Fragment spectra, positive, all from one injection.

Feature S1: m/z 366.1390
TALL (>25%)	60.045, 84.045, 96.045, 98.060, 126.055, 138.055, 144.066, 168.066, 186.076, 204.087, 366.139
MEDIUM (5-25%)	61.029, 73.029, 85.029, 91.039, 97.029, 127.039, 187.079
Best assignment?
Composition C14H24NO10+; not identified further. Likely class: Organooxygen compounds. Estimated probability 1.00. RT 3.4 min.

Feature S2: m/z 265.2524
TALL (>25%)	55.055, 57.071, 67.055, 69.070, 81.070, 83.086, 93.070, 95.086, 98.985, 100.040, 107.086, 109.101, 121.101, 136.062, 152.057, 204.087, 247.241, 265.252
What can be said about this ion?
Peaks explained: 95.086 C7H11+, 81.070 C6H9+, 69.070 C5H9+. Composition C18H33O+; not identified further. Estimated probability 1.00. RT 3.2 min.

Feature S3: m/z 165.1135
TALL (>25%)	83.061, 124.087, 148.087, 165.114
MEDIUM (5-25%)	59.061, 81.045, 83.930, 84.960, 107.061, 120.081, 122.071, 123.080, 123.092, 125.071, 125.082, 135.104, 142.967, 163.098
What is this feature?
Composition C8H13N4+; not identified further. Estimated probability 1.00. RT 3.5 min.

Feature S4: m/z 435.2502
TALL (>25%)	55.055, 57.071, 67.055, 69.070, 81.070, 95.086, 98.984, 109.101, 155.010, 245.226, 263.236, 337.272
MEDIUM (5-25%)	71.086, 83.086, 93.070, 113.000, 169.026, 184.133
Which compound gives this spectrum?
C21H40O7P+; most likely C21H39O7P as [M+H]+. No structure assigned. Estimated probability 0.92. RT 3.7 min.

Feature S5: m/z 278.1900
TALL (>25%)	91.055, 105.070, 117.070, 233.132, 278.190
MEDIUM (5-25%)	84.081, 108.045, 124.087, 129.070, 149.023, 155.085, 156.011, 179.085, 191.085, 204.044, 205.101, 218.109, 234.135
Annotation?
Composition C20H24N+; not identified further. Likely class: Dibenzocycloheptenes. Estimated probability 1.00. RT 3.2 min.

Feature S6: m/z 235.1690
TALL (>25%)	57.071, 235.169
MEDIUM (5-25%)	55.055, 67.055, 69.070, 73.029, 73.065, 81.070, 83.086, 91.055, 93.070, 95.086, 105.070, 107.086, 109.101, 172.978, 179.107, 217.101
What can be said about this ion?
Peaks explained: 179.107 C11H15O2+, 109.101 C8H13+, 95.086 C7H11+, 81.070 C6H9+, 67.055 C5H7+, 57.071 C4H9+. C15H23O2+; most likely C15H22O2 as [M+H]+. No structure assigned. Estimated probability 0.93. RT 3.2 min.
Structure candidates for C15H22O2 [M+H]+, most likely first: 3,5-Ditert-butyl-4-hydroxybenzaldehyde, CC(C)(C)c1cc(C=O)cc(C(C)(C)C)c1O 0.11; 3,5-Di-tert-butylsalicylaldehyde, CC(C)(C)c1cc(C=O)c(O)c(C(C)(C)C)c1 0.11; 3,5-Di-tert-butylbenzoic acid, CC(C)(C)c1cc(C(=O)O)cc(C(C)(C)C)c1 0.04; something else 0.74

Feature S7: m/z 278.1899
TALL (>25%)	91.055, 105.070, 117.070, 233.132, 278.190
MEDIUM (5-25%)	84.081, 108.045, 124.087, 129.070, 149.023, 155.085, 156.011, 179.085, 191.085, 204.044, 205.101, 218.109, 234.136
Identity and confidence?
Main product ions: 117.070 C9H9+, 105.070 C8H9+, 91.055 C7H7+. Composition C20H24N+; not identified further. Likely class: Dibenzocycloheptenes. Estimated probability 1.00. RT 3.0 min.

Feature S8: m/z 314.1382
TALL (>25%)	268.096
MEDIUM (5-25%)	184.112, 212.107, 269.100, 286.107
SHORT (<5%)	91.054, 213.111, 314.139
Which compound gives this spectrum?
Composition C18H20NO4+; not identified further. Likely class: Coumarins and derivatives. Estimated probability 1.00. RT 3.1 min.

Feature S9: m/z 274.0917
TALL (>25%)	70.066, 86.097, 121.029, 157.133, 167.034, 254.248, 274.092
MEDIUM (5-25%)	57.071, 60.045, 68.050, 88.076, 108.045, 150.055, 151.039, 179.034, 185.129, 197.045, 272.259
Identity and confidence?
Composition C11H16NO7+; not identified further. Estimated probability 0.99. RT 3.6 min.

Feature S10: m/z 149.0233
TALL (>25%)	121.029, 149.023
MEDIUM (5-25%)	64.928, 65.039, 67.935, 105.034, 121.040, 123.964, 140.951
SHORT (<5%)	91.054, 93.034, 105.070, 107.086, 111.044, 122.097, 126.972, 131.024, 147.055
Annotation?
Composition C8H5O3+; not identified further. Estimated probability 1.00. RT 3.0 min.

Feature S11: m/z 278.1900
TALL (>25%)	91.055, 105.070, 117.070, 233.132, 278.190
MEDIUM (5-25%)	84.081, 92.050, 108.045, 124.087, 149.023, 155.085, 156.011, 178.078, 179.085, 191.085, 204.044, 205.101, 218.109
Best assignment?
Composition C20H24N+; not identified further. Estimated probability 1.00. RT 3.6 min.

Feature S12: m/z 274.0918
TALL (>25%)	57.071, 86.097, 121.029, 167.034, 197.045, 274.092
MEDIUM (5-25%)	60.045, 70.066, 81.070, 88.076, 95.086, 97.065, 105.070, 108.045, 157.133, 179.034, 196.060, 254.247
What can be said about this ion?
Fragments: 197.045 C9H9O5+, 167.034 C8H7O4+, 121.029 C7H5O2+, 86.097 C5H12N+, 60.045 C2H6NO+, 57.071 C4H9+. Composition C11H16NO7+; not identified further. Estimated probability 0.99. RT 3.3 min.

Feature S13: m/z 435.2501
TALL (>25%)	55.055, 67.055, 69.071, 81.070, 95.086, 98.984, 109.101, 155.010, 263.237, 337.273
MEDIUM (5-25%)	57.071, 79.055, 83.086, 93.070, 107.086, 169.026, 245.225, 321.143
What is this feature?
C21H40O7P+; most likely C21H39O7P as [M+H]+. No structure assigned. Estimated probability 0.93. RT 2.9 min.

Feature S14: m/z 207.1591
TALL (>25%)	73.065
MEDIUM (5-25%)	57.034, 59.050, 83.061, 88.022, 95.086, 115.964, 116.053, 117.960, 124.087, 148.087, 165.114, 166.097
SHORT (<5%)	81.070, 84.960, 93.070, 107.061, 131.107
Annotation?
Main product ions: 95.086 C7H11+, 81.070 C6H9+, 73.065 C4H9O+, 59.050 C3H7O+, 57.034 C3H5O+. C10H23O4+; most likely C10H22O4 as [M+H]+. No structure assigned. Likely class: Organooxygen compounds. Estimated probability 0.94. RT 3.5 min.
Structure candidates for C10H22O4 [M+H]+, most likely first: COCC(C)OCC(C)OCC(C)O 0.11; 2-[2-(2-methoxypropoxy)propoxy]propan-1-ol, COC(C)COC(C)COC(C)CO 0.06; 3-[3-(3-methoxypropoxy)propoxy]propan-1-ol, COCCCOCCCOCCCO 0.05; something else 0.78

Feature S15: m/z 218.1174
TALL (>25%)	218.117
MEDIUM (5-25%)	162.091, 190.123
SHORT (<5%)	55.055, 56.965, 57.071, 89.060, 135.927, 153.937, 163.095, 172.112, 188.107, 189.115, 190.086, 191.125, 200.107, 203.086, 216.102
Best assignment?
Assigned ions: 190.123 C12H16NO+, 190.086 C11H12NO2+, 188.107 C12H14NO+, 172.112 C12H14N+, 162.091 C10H12NO+, 57.071 C4H9+. C13H16NO2+; most likely C13H15NO2 as [M+H]+. No structure assigned. Estimated probability 0.99. RT 2.9 min.
Structure candidates for C13H15NO2 [M+H]+, most likely first: O=Cc1cc2c3c(c1O)CCCN3CCC2 0.41; O=CC1CCN2CCCc3c(O)ccc1c32 0.04; something else 0.55

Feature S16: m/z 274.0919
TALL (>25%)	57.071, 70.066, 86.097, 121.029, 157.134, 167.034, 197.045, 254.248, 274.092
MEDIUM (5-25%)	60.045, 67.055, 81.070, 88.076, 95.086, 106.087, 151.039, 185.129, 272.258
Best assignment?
Main product ions: 121.029 C7H5O2+, 86.097 C5H12N+. Composition C11H16NO7+; not identified further. Estimated probability 0.99. RT 3.4 min.

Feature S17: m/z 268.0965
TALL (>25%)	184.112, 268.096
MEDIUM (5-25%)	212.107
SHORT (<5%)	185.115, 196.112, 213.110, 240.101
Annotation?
Composition C16H14NO3+; not identified further. Possibly formed in the source. Estimated probability 0.99. RT 3.1 min.

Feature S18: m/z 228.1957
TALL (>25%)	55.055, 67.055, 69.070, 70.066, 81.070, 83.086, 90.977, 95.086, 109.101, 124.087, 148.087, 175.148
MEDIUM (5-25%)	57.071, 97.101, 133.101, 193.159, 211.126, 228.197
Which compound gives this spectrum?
Composition C13H26NO2+; not identified further. Estimated probability 1.00. RT 3.3 min.

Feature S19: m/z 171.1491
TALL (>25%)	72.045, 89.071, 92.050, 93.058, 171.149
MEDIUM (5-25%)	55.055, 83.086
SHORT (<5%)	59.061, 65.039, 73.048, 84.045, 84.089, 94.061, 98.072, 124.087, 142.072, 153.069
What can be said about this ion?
C9H19N2O+; most likely C9H18N2O as [M+H]+. No structure assigned. Estimated probability 0.90. RT 3.6 min.
Structure candidates for C9H18N2O [M+H]+, most likely first: 3-Cyclohexyl-1,1-dimethylurea, CN(C)C(=O)NC1CCCCC1 0.36; something else 0.64

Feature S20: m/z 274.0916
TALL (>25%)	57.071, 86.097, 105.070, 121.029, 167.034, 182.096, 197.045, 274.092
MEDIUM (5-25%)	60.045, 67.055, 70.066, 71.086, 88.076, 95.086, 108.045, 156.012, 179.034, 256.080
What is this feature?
Composition C11H16NO7+; not identified further. Estimated probability 0.99. RT 3.1 min.
Structure candidates, most likely first: 5-N-Acetyl-2-deoxy-2,3-didehydro-neuraminic acid, CC(=O)NC1C(O)C=C(C(=O)O)OC1C(O)C(O)CO as [M+H-H2O]+ 0.30; CC1=NC2C(C=C(C(=O)O)OC2C(O)C(O)CO)O1 as [M+H]+ 0.07; CC(=O)NC1C(O)C=C(C(=O)O)OC1C(O)C=CO as [M+H]+ (in silico) 0.04; something else 0.59

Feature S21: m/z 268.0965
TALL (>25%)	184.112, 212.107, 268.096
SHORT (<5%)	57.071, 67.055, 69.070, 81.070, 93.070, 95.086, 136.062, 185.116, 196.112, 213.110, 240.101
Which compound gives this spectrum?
Composition C16H14NO3+; not identified further. Likely class: Coumarins and derivatives. Possibly formed in the source. Estimated probability 0.99. RT 3.3 min.

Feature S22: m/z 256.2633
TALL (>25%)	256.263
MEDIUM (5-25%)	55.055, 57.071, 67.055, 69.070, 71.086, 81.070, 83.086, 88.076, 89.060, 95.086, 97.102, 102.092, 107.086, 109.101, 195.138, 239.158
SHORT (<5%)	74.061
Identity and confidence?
Composition C16H34NO+; not identified further. Estimated probability 1.00. RT 3.3 min.

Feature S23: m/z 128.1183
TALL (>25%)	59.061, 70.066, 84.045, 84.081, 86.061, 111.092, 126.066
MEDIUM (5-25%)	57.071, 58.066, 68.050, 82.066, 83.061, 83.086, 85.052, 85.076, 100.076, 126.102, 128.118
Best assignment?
Assigned ions: 111.092 C6H11N2+, 84.081 C5H10N+, 70.066 C4H8N+, 59.061 C2H7N2+. Composition C6H14N3+; not identified further. Estimated probability 0.99. RT 3.4 min.

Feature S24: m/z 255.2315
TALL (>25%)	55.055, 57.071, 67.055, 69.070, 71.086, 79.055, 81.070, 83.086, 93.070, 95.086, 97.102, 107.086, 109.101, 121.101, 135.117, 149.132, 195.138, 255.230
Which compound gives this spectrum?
Composition C16H31O2+; not identified further. Likely class: Fatty Acyls. Estimated probability 1.00. RT 3.0 min.

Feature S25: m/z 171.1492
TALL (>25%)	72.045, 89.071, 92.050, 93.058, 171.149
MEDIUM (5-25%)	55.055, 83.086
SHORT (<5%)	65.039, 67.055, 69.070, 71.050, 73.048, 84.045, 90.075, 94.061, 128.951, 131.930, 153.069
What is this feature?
C9H19N2O+; most likely C9H18N2O as [M+H]+. No structure assigned. Estimated probability 0.90. RT 3.4 min.
Structure candidates for C9H18N2O [M+H]+, most likely first: 3-Cyclohexyl-1,1-dimethylurea, CN(C)C(=O)NC1CCCCC1 0.36; something else 0.64

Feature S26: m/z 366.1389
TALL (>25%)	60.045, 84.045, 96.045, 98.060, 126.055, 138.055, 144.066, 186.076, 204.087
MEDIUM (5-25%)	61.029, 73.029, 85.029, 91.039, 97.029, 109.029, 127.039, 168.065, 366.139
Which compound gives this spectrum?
Fragments: 204.087 C8H14NO5+, 186.076 C8H12NO4+, 144.066 C6H10NO3+, 138.055 C7H8NO2+, 126.055 C6H8NO2+, 84.045 C4H6NO+. Composition C14H24NO10+; not identified further. Likely class: Organooxygen compounds. Estimated probability 1.00. RT 3.3 min.

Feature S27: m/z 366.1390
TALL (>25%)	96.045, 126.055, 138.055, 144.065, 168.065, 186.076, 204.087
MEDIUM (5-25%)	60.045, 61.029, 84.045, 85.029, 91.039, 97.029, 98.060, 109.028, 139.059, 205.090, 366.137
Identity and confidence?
Composition C14H24NO10+; not identified further. Estimated probability 1.00. RT 2.9 min.

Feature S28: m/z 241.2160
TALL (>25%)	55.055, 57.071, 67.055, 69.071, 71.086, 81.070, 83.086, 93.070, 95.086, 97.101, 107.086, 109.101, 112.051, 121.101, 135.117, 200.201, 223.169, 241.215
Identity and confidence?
Composition C15H29O2+; not identified further. Estimated probability 0.99. RT 3.2 min.

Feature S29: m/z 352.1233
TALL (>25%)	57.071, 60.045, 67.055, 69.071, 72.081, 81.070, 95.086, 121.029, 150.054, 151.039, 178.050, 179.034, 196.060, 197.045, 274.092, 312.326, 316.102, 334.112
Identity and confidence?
Assigned ions: 316.102 C13H18NO8+, 274.092 C11H16NO7+, 179.034 C9H7O4+, 121.029 C7H5O2+. C13H22NO10+; most likely C13H21NO10 as [M+H]+. No structure assigned. Likely class: Organooxygen compounds. Estimated probability 0.97. RT 3.5 min.

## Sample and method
Organism: Mus musculus
MS platform: Q Exactive
Study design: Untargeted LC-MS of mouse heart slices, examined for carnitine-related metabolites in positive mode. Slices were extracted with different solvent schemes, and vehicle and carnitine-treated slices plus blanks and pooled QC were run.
Method: C8 column, positive mode, Q Exactive
Run type: standard
Title: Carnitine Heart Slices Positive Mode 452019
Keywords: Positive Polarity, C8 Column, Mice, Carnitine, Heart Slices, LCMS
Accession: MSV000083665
